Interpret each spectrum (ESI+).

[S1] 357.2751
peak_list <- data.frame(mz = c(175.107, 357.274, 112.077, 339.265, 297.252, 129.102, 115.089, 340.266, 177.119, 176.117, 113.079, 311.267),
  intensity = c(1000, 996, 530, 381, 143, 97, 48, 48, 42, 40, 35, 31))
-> Likely formula C19H36N2O4 ([M+H]+, ion C19H37N2O4+). Class: Carboxylic acids and derivatives. Confidence 0.96. tR 5.1 min.
Assigned peaks: 112.077 C6H10NO+; 129.102 C6H13N2O+; 175.107 C7H15N2O3+ (loss of C12H22O); 297.252 C17H33N2O2+ (loss of C2H4O2); 339.265 C19H35N2O3+ (loss of H2O); 357.274 C19H37N2O4+ (precursor)
Candidates for C19H36N2O4 [M+H]+, with the chance of each: CCCCCCCCCCCC(=O)NC(CCCNC(C)=O)C(=O)O (in silico): 0.09; CCCCCCCCCCCC(=O)NCCCC(NC(C)=O)C(=O)O (in silico): 0.09; other: 0.82

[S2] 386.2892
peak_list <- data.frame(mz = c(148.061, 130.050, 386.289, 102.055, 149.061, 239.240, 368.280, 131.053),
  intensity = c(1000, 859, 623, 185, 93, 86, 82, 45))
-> C21H39NO5, [M+H]+, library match (level 2). SMILES CCCCCCCCCCCCCCCC(=O)NC(CCC(=O)O)C(=O)O Chain, branch and double-bond positions are not determined. tR 6.5 min.
Assigned peaks: 102.055 C4H8NO2+; 130.050 C5H8NO3+; 148.061 C5H10NO4+; 149.061 C9H9O2+; 386.289 C21H40NO5+ (precursor)

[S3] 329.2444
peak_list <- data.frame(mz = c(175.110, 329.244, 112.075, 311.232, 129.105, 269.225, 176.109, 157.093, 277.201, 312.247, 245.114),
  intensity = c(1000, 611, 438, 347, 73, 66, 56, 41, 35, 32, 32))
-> Likely formula C17H32N2O4 ([M+H]+, ion C17H33N2O4+). Class: Carboxylic acids and derivatives. Confidence 0.96. tR 4.5 min.
Assigned peaks: 112.075 C6H10NO+; 175.110 C7H15N2O3+ (loss of C10H18O); 269.225 C15H29N2O2+ (loss of C2H4O2); 311.232 C17H31N2O3+ (loss of H2O)
Candidates for C17H32N2O4 [M+H]+, with the chance of each: CCCCCCCCCC(=O)NC(CCCNC(C)=O)C(=O)O (in silico): 0.13; CCCCCCCCCC(=O)NCCCC(NC(C)=O)C(=O)O (in silico): 0.10; other: 0.77

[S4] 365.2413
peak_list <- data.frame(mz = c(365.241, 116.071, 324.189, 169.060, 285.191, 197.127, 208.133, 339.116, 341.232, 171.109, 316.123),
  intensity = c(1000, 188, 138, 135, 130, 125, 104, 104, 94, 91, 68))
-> Likely formula C18H34N2O4 ([M+Na]+, ion C18H34N2NaO4+). Class: Carboxylic acids and derivatives. This ion alone may not settle the call. Confidence 0.92. tR 5.2 min.
Assigned peaks: 116.071 C5H10NO2+; 171.109 C6H16N2NaO2+ (loss of C12H18O2); 365.241 C18H34N2NaO4+ (precursor)

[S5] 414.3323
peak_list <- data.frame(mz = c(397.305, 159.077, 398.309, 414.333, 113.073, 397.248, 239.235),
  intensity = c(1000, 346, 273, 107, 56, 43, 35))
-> Likely formula C22H43N3O4 ([M+H]+, ion C22H44N3O4+). Class: Carboxylic acids and derivatives. Confidence 0.97. tR 6.2 min.
Assigned peaks: 159.077 C6H11N2O3+; 397.305 C22H41N2O4+ (loss of NH3); 414.333 C22H44N3O4+ (precursor)
Candidates for C22H43N3O4 [M+H]+, with the chance of each: Citrulline-C16:0, CCCCCCCCCCCCCCCC(=O)NC(CCCNC(N)=O)C(=O)O (in silico): 0.17; other: 0.83

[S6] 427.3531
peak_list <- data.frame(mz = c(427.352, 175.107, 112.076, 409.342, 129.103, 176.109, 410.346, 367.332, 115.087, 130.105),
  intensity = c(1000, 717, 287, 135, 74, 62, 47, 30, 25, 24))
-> Likely formula C24H46N2O4 ([M+H]+, ion C24H47N2O4+). Class: Carboxylic acids and derivatives. Confidence 0.99. tR 6.6 min.
Assigned peaks: 112.076 C6H10NO+; 129.103 C6H13N2O+; 175.107 C7H15N2O3+; 367.332 C22H43N2O2+ (loss of C2H4O2); 409.342 C24H45N2O3+ (loss of H2O); 427.352 C24H47N2O4+ (precursor)
Candidates for C24H46N2O4 [M+H]+, with the chance of each: CCCCCCCCCCCCCCCCC(=O)NC(CCCNC(C)=O)C(=O)O (in silico): 0.16; CCCCCCCCCCCCCCCCC(=O)NCCCC(NC(C)=O)C(=O)O (in silico): 0.07; other: 0.77

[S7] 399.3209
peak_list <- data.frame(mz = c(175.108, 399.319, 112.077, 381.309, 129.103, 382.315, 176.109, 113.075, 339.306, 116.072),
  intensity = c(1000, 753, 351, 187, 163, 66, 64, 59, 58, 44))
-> Likely formula C22H42N2O4 ([M+H]+, ion C22H43N2O4+). Class: Carboxylic acids and derivatives. Confidence 0.98. tR 6.0 min.
Assigned peaks: 112.077 C6H10NO+; 116.072 C5H10NO2+; 129.103 C6H13N2O+; 175.108 C7H15N2O3+; 381.309 C22H41N2O3+ (loss of H2O); 399.319 C22H43N2O4+ (precursor)
Candidates for C22H42N2O4 [M+H]+, with the chance of each: CCCCCCCCCCCCCCC(=O)NC(CCCNC(C)=O)C(=O)O (in silico): 0.15; CCCCCCCCCCCCCCC(=O)NCCCC(NC(C)=O)C(=O)O (in silico): 0.05; other: 0.80

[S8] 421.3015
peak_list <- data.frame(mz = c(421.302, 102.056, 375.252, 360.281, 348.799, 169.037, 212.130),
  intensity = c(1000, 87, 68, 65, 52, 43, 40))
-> Likely formula C22H42N2O4 ([M+Na]+, ion C22H42N2NaO4+). Class: Carboxylic acids and derivatives. This ion alone may not settle the call. Confidence 0.92. tR 6.4 min.
Assigned peaks: 102.056 C4H8NO2+; 212.130 C11H18NO3+; 375.252 C21H36NaO4+ (loss of CH6N2); 421.302 C22H42N2NaO4+ (precursor)

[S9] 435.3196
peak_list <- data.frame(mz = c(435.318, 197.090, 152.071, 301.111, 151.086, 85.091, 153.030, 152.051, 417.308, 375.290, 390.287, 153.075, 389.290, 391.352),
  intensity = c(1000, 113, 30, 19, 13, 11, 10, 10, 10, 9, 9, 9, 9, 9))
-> Likely formula C23H44N2O4 ([M+Na]+, ion C23H44N2NaO4+). Class: Carboxylic acids and derivatives. This ion alone may not settle the call. Confidence 0.93. tR 6.4 min.
Assigned peaks: 151.086 C8H11N2O+; 152.071 C8H10NO2+; 197.090 C7H14N2NaO3+; 375.290 C22H40NaO3+ (loss of CH4N2O); 417.308 C23H42N2NaO3+ (loss of H2O); 435.318 C23H44N2NaO4+ (precursor)

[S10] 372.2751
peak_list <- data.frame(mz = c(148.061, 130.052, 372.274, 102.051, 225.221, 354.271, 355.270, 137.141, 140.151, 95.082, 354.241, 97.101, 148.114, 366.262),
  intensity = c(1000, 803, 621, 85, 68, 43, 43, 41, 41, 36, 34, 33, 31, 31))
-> Likely formula C20H37NO5 ([M+H]+, ion C20H38NO5+). Class: Carboxylic acids and derivatives. Confidence 0.96. tR 6.1 min.
Assigned peaks: 130.052 C5H8NO3+; 148.061 C5H10NO4+; 225.221 C15H29O+ (loss of C5H9NO4); 372.274 C20H38NO5+ (precursor)
Candidates for C20H37NO5 [M+H]+, with the chance of each: 2-(pentadecanoylamino)pentanedioic acid, CCCCCCCCCCCCCCC(=O)NC(CCC(=O)O)C(=O)O (in silico): 0.10; other: 0.90

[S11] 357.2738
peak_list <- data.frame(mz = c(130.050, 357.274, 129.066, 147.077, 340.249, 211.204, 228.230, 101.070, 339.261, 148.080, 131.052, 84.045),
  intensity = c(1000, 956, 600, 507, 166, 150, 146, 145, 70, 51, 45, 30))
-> Level 2: Gln-C14:0 | C19H36N2O4 | [M+H]+ | CCCCCCCCCCCCCC(=O)NC(CCC(N)=O)C(=O)O The spectrum does not place double bonds or branches. tR 5.6 min.
Assigned peaks: 84.045 C4H6NO+; 101.070 C4H9N2O+; 129.066 C5H9N2O2+; 130.050 C5H8NO3+; 147.077 C5H11N2O3+; 211.204 C14H27O+ (loss of C5H10N2O3); 228.230 C14H30NO+ (loss of C5H7NO3); 339.261 C19H35N2O3+ (loss of H2O); 340.249 C19H34NO4+ (loss of NH3); 357.274 C19H37N2O4+ (precursor)

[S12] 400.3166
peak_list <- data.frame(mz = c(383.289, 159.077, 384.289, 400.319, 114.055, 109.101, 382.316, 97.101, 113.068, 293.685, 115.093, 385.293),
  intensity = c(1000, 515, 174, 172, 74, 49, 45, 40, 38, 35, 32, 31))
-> Likely formula C21H41N3O4 ([M+H]+, ion C21H42N3O4+). Class: Carboxylic acids and derivatives. Confidence 0.96. tR 5.8 min.
Assigned peaks: 97.101 C7H13+; 109.101 C8H13+; 114.055 C5H8NO2+; 159.077 C6H11N2O3+; 383.289 C21H39N2O4+ (loss of NH3); 384.289 C20H38N3O4+ (loss of CH4); 400.319 C21H42N3O4+ (precursor)
Candidates for C21H41N3O4 [M+H]+, with the chance of each: Citrulline-C15:0, CCCCCCCCCCCCCCC(=O)NC(CCCNC(N)=O)C(=O)O (in silico): 0.09; other: 0.91

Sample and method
Sample origin: Staphylococcus epidermidis
MS platform: maXis
Run details: medium: Tryptic Soy Broth; material: bacterial culture supernatant extract; extract: methanol; setting: healthy human skin isolate
Study: Staphylococcus healthy skin isolates
